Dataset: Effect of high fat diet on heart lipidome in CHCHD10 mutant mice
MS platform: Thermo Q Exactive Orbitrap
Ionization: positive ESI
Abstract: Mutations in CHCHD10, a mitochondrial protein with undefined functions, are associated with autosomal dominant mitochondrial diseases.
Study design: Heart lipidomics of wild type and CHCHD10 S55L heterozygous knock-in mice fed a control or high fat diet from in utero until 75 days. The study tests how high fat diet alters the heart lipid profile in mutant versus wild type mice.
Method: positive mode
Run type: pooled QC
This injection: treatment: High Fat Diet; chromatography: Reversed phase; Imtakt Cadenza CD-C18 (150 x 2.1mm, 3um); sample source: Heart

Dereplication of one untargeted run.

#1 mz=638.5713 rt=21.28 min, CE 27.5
strong (>30%): 339.2889 [C21H39O3+]
medium (5-30%): 69.0700 [C5H9+] 81.0699 [C6H9+] 83.0855 [C6H11+] 95.0854 [C7H11+] 97.1011 [C7H13+] 109.1011 [C8H13+] 121.1011 [C9H13+] 135.1167 [C10H15+] 265.2523 [C18H33O+] 603.5336 [C39H71O4+ loss of H2O + NH3]
Annotation: Lipid: DG 18:1_18:1 (C39H72O5, [M+NH4]+).

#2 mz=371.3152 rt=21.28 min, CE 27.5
strong (>30%): 111.0440 [C6H7O2+] 129.0545 [C6H9O3+] 147.0650 [C6H11O4+]
medium (5-30%): 57.0702 [C4H9+ from *CCCC] 71.0856 [C5H11+] 101.0596 [C5H9O2+]
Annotation: Neutral formula C22H42O4 ([M+H]+); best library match Di(2-ethylhexyl) adipate, SMILES CCCCC(CC)COC(=O)CCCCC(=O)OCC(CC)CCCC.

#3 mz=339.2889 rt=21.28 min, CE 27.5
strong (>30%): 69.0700 [C5H9+] 83.0855 [C6H11+] 95.0855 [C7H11+] 339.2890 [precursor]
medium (5-30%): 55.0546 [C4H7+] 57.0339 [C3H5O+] 57.0703 [C4H9+] 67.0544 [C5H7+] 71.0856 [C5H11+] 81.0699 [C6H9+] 97.1011 [C7H13+] 107.0853 [C8H11+] 109.1012 [C8H13+] 111.1167 [C8H15+] 121.1011 [C9H13+] 135.1167 [C10H15+] 149.1324 [C11H17+] 265.2520 [C18H33O+ loss of C3H6O2]
Annotation: Ion formula C21H39O3+; adduct and structure open. Class: Glycerolipids. May be an in-source fragment.

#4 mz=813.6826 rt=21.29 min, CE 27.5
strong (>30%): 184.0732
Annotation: [M+H]+ of SM 42:2;O2, C47H93N2O6P.

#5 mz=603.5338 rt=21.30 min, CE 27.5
strong (>30%): 67.0544 [C5H7+] 69.0700 [C5H9+] 81.0699 [C6H9+] 83.0855 [C6H11+] 95.0855 [C7H11+] 97.1011 [C7H13+] 109.1012 [C8H13+] 121.1011 [C9H13+] 135.1167 [C10H15+] 265.2523 [C18H33O+] 603.5349 [precursor]
medium (5-30%): 55.0546 [C4H7+] 57.0703 [C4H9+] 71.0856 [C5H11+] 107.0855 [C8H11+] 111.1168 [C8H15+] 123.1166 [C9H15+] 149.1324 [C11H17+]
Annotation: Ion formula C39H71O4+; adduct and structure open.

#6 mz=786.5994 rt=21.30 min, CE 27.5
strong (>30%): 184.0732
medium (5-30%): 264.2682 [C18H34N+] 265.2717
Annotation: phosphatidylcholine; PC 36:2; C44H84NO8P; [M+H]+.

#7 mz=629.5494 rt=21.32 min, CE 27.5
strong (>30%): 57.0703 [C4H9+] 71.0856 [C5H11+] 75.0441 [C3H7O2+] 81.0699 [C6H9+] 85.1012 [C6H13+] 145.1011 [C11H13+] 201.1634 [C15H21+] 215.1793 [C16H23+] 295.2419 [C22H31+] 313.2519 [C22H33O+] 387.2885 [C25H39O3+] 629.5573 [precursor]
medium (5-30%): 57.0339 [C3H5O+] 95.0855 [C7H11+] 121.1012 [C9H13+] 131.0855 [C10H11+] 159.1167 [C12H15+] 173.1322 [C13H17+]
Annotation: Ion formula C41H73O4+; adduct and structure open.

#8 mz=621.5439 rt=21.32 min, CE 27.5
strong (>30%): 339.2888 [C21H39O3+]
medium (5-30%): 57.0702 [C4H9+] 67.0544 [C5H7+] 69.0700 [C5H9+] 71.0856 [C5H11+] 81.0699 [C6H9+] 83.0854 [C6H11+] 95.0855 [C7H11+] 97.1011 [C7H13+] 109.1010 [C8H13+] 111.1168 [C8H15+] 121.1011 [C9H13+] 123.1167 [C9H15+] 135.1166 [C10H15+] 149.1324 [C11H17+] 247.2415 [C18H31+] 265.2520 [C18H33O+] 603.5331 [C39H71O4+ loss of H2O]
Annotation: Ion formula probably C39H73O5+.

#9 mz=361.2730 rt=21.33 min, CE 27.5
strong (>30%): 67.0544 [C5H7+] 81.0699 [C6H9+] 91.0542 [C7H7+] 93.0699 [C7H9+] 95.0854 [C7H11+] 105.0697 [C8H9+] 119.0855 [C9H11+] 129.0545 [C6H9O3+] 133.1012 [C10H13+] 269.2255 [C20H29+ loss of C3H8O3] 361.2733 [precursor]
medium (5-30%): 69.0700 [C5H9+] 79.0542 [C6H7+] 107.0853 [C8H11+] 121.1011 [C9H13+] 131.0857 [C10H11+] 203.1795 [C15H23+] 287.2363 [C20H31O+ loss of C3H6O2]
Annotation: Ion formula C23H37O3+; adduct and structure open.

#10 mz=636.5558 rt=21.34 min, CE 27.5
strong (>30%): 337.2731 [C21H37O3+] 339.2888 [C21H39O3+] 601.5183 [C39H69O4+ loss of H2O + NH3]
medium (5-30%): 67.0544 [C5H7+] 69.0700 [C5H9+] 81.0699 [C6H9+] 83.0854 [C6H11+] 95.0855 [C7H11+] 97.1012 [C7H13+] 109.1011 [C8H13+] 111.1164 [C8H15+] 121.1010 [C9H13+] 123.1167 [C9H15+] 135.1166 [C10H15+] 149.1327 [C11H17+] 245.2270 [C18H29+] 263.2364 [C18H31O+] 265.2520 [C18H33O+]
Annotation: Fragments are those of a diacylglycerol. Mass fits DG 18:1_18:2, C39H70O5, as [M+NH4]+.

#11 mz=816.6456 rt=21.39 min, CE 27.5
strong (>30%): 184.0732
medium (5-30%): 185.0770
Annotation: Ion C46H91NO8P+, likely [M+H]+ of C46H90NO8P; structure open.

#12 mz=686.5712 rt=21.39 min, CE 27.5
strong (>30%): 341.3044 [C21H41O3+]
medium (5-30%): 57.0703 [C4H9+] 67.0544 [C5H7+] 69.0700 [C5H9+] 71.0856 [C5H11+] 81.0699 [C6H9+] 83.0855 [C6H11+] 85.1011 [C6H13+] 93.0699 [C7H9+] 95.0854 [C7H11+] 97.1011 [C7H13+] 109.1010 [C8H13+] 133.1012 [C10H13+] 339.2887 [C21H39O3+] 359.0277 361.0270 385.2706 618.5156
Annotation: Lipid: DG 18:0_22:6 (C43H72O5, [M+NH4]+).

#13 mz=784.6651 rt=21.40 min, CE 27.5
strong (>30%): 184.0731 264.2681 [C18H34N+]
medium (5-30%): 57.0702 [C4H9+] 71.0856 [C5H11+] 85.1010 [C6H13+] 252.2677 [C17H34N+] 282.2785 [C18H36NO+]
Annotation: Fragments are those of a hexosylceramide. Mass fits HexCer 18:1;O2/22:0, C46H89NO8, as [M+H]+.

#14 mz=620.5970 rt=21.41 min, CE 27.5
strong (>30%): 262.2526 [C18H32N+] 264.2682 [C18H34N+]
medium (5-30%): 81.0699 [C6H9+] 83.0855 [C6H11+] 95.0854 [C7H11+] 97.1012 [C7H13+] 236.2370 [C16H30N+] 250.2526 [C17H32N+] 252.2682 [C17H34N+] 280.2629 [C18H34NO+] 282.2787 [C18H36NO+] 339.2891 [C21H39O3+]
weak (<5%): 69.0701 [C5H9+] 109.1011 [C8H13+] 121.1012 [C9H13+] 135.1167 [C10H15+] 337.2746 [C21H37O3+] 603.5331
Annotation: Level 3: Cer 40:2;O2 | C40H77NO3 | [M+H]+.

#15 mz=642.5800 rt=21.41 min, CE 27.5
strong (>30%): 642.5817 [precursor]
medium (5-30%): 81.0699 [C6H9+] 83.0857 [C6H11+] 95.0855 [C7H11+] 305.2467 [C20H33O2+] 339.2889 [C21H39O3+] 340.2924 341.2953 342.2982 343.3014 361.2712 [C21H38NaO3+] 578.5864 [C38H76NO2+ loss of C2HNaO] 607.5465
weak (<5%): 67.0545 [C5H7+] 69.0703 [C5H9+] 97.1013 [C7H13+] 102.1279 [C6H16N+] 121.1015 [C9H13+]
Annotation: [M+Na]+ of Cer 40:2;O2, C40H77NO3. This ion alone may not settle the call.

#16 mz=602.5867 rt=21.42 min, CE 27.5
strong (>30%): 81.0699 [C6H9+] 83.0855 [C6H11+] 95.0855 [C7H11+] 262.2526 [C18H32N+] 264.2681 [C18H34N+]
medium (5-30%): 57.0702 [C4H9+] 67.0544 [C5H7+] 69.0700 [C5H9+] 97.1012 [C7H13+] 109.1011 [C8H13+] 111.1167 [C8H15+] 121.1011 [C9H13+] 135.1167 [C10H15+] 149.1323 [C11H17+] 236.2371 [C16H30N+] 252.2681 [C17H34N+] 265.2514 [C18H33O+] 282.2786 [C18H36NO+]
Annotation: Lipid: Cer 40:2;O2 (C40H77NO3, [M+H-H2O]+).

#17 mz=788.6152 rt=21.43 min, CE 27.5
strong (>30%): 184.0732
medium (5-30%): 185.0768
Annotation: Ion C44H87NO8P+, likely [M+H]+ of C44H86NO8P; structure open.

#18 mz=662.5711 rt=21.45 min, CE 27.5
strong (>30%): 341.3047 [C21H41O3+]
medium (5-30%): 57.0703 67.0543 71.0857 81.0699 83.0855 85.1012 95.0855 [C7H11+] 105.0699 [C8H9+] 109.1012 [C8H13+] 119.0855 [C9H11+] 121.1011 [C9H13+] 133.1011 [C10H13+] 171.1167 [C13H15+] 203.1792 [C15H23+] 269.2256 [C20H29+] 287.2363 [C20H31O+] 361.2726 [C23H37O3+]
Annotation: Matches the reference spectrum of DG 18:0_20:4: C41H72O5, ion [M+NH4]+.

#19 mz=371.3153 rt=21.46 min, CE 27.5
strong (>30%): 111.0440 [C6H7O2+] 129.0545 [C6H9O3+] 147.0650 [C6H11O4+]
medium (5-30%): 57.0702 [C4H9+ from *CCCC] 71.0856 [C5H11+] 101.0597 [C5H9O2+]
Annotation: Putatively Di(2-ethylhexyl) adipate (C22H42O4, [M+H]+): C(=O)(CCCCC(=O)OCC(CC)CCCC)OCC(CC)CCCC

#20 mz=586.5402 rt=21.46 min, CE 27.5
strong (>30%): 313.2733 [C19H37O3+]
medium (5-30%): 57.0702 [C4H9+] 71.0856 [C5H11+] 81.0698 [C6H9+] 83.0854 [C6H11+] 85.1011 [C6H13+] 95.0854 [C7H11+] 109.1011 [C8H13+] 239.2367 [C16H31O+] 551.5027 [C35H67O4+ loss of H2O + NH3]
Annotation: DG 16:0_16:0, C35H68O5, [M+NH4]+; diacylglycerol by its class-specific fragments.

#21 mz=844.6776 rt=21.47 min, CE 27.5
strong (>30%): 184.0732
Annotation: Ion C48H95NO8P+, likely [M+H]+ of C48H94NO8P; structure open.

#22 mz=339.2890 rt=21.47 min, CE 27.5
strong (>30%): 69.0700 [C5H9+] 83.0854 [C6H11+] 95.0854 [C7H11+] 97.1011 [C7H13+] 339.2888 [precursor]
medium (5-30%): 55.0546 [C4H7+] 57.0339 [C3H5O+] 57.0702 [C4H9+] 67.0544 [C5H7+] 71.0856 [C5H11+] 81.0699 [C6H9+] 85.1009 [C6H13+] 107.0855 [C8H11+] 109.1011 [C8H13+] 111.1170 [C8H15+] 121.1011 [C9H13+] 135.1167 [C10H15+] 149.1323 [C11H17+]
Annotation: Ion formula C21H39O3+; adduct and structure open. Class: Glycerolipids. May be an in-source fragment.

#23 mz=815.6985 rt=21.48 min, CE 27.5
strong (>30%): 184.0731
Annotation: Ion C47H96N2O6P+, likely [M+H]+ of C47H95N2O6P; structure open.

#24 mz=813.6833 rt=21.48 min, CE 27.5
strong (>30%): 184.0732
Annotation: [M+H]+ of SM 42:2;O2, C47H93N2O6P.

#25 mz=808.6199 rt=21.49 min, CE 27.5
strong (>30%): 184.0732 389.3044 [C25H41O3+]
medium (5-30%): 67.0544 [C5H7+] 69.0701 [C5H9+] 81.0698 [C6H9+] 83.0855 [C6H11+] 93.0699 [C7H9+] 95.0854 [C7H11+] 97.1011 [C7H13+] 105.0698 [C8H9+] 109.1013 [C8H13+] 121.1010 [C9H13+] 135.1165 [C10H15+] 146.9813 185.0765 322.3465 [C22H44N+] 335.3303 [C23H43O+] 420.3231 [C22H47NO4P+]
Annotation: Ion formula C47H87NO7P+; adduct and structure open.

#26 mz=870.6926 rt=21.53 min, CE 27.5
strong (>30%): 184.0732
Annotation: Ion C50H97NO8P+, likely [M+H]+ of C50H96NO8P; structure open.

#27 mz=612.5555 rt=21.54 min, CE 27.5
strong (>30%): 313.2733 [C19H37O3+] 339.2890 [C21H39O3+] 577.5183 [C37H69O4+ loss of H2O + NH3]
medium (5-30%): 57.0702 [C4H9+] 69.0700 [C5H9+] 71.0856 [C5H11+] 81.0699 [C6H9+] 83.0855 [C6H11+] 85.1012 [C6H13+] 95.0855 [C7H11+] 97.1011 [C7H13+] 109.1012 [C8H13+] 111.1168 [C8H15+] 121.1010 [C9H13+] 123.1166 [C9H15+] 135.1166 [C10H15+] 239.2371 [C16H31O+] 265.2523 [C18H33O+]
Annotation: diacylglycerol; DG 16:0_18:1; C37H70O5; [M+NH4]+. Chain lengths come from the fragments; sn-positions and double-bond positions are open.

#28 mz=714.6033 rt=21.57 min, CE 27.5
strong (>30%): 95.0855 [C7H11+] 367.3203 [C23H43O3+]
medium (5-30%): 57.0702 [C4H9+] 67.0543 [C5H7+] 69.0700 [C5H9+] 71.0856 [C5H11+] 81.0698 [C6H9+] 83.0854 [C6H11+] 93.0698 [C7H9+] 97.1012 [C7H13+] 107.0855 [C8H11+] 109.1012 [C8H13+] 119.0855 [C9H11+] 121.1012 [C9H13+] 123.1168 [C9H15+] 131.0854 [C10H11+] 341.3052 [C21H41O3+] 387.2891 [C25H39O3+]
Annotation: Lipid: DG 20:1_22:5 (C45H76O5, [M+NH4]+).

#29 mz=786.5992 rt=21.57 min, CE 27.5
strong (>30%): 184.0731
medium (5-30%): 606.6176 [C40H80NO2+]
Annotation: Lipid: PC 36:2 (C44H84NO8P, [M+H]+).
